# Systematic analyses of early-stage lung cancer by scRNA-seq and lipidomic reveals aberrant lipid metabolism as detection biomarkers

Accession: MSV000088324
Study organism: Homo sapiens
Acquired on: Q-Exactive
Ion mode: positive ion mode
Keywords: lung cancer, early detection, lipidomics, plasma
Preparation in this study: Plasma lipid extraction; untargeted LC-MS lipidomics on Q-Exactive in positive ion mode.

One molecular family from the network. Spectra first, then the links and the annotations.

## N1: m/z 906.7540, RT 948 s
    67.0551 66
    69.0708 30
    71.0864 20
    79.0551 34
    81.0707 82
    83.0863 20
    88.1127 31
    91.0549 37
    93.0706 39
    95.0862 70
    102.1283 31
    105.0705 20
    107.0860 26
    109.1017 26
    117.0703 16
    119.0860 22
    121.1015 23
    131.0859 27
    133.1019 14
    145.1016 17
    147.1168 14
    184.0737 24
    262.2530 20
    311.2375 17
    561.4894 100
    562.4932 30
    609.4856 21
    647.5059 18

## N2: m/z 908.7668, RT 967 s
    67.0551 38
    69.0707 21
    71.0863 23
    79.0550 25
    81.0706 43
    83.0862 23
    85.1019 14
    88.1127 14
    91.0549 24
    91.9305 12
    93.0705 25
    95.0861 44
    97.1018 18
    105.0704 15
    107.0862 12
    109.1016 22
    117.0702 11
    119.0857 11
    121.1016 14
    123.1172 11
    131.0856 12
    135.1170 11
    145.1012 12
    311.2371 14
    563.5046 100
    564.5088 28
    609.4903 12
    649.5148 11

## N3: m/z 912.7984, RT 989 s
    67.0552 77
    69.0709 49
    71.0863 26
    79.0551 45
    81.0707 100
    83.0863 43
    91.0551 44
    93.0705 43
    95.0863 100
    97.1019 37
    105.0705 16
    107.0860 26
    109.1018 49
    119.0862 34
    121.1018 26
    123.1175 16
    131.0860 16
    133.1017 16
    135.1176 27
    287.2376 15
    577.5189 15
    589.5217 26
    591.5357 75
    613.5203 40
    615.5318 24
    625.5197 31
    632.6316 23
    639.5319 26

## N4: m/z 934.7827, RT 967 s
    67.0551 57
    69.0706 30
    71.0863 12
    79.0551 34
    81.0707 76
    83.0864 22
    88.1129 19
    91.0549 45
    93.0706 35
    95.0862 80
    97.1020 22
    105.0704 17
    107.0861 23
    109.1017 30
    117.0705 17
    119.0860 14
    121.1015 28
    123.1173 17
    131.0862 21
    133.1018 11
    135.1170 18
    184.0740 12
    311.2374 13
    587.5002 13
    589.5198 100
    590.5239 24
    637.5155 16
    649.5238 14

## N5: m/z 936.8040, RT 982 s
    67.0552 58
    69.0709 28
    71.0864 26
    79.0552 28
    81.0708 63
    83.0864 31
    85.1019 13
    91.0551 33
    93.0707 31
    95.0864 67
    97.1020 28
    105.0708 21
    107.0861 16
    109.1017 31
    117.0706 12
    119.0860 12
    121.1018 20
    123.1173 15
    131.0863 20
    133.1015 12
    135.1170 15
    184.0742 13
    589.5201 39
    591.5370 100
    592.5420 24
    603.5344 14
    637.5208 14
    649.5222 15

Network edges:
N5 - N4: 2.0213 (+H2)
N5 - N2: 28.0372 (+C2H4)
N5 - N3: 24.0056 (+C2)
N4 - N1: 28.0287 (+C2H4)

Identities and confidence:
N5: Likely formula C60H102O6 ([M+NH4]+, ion C60H106NO6+). Likely class: Glycerolipids. Confidence 0.91.
N4: Composition C60H104NO6+; not identified further. Likely class: Glycerolipids.
N2: Composition C58H102NO6+; not identified further. Likely class: Glycerolipids.
N3: Lipid: TG 55:5 (C58H102O6, [M+NH4]+).
N1: Composition C58H100NO6+; not identified further. Likely class: Glycerolipids. Confidence 0.99.
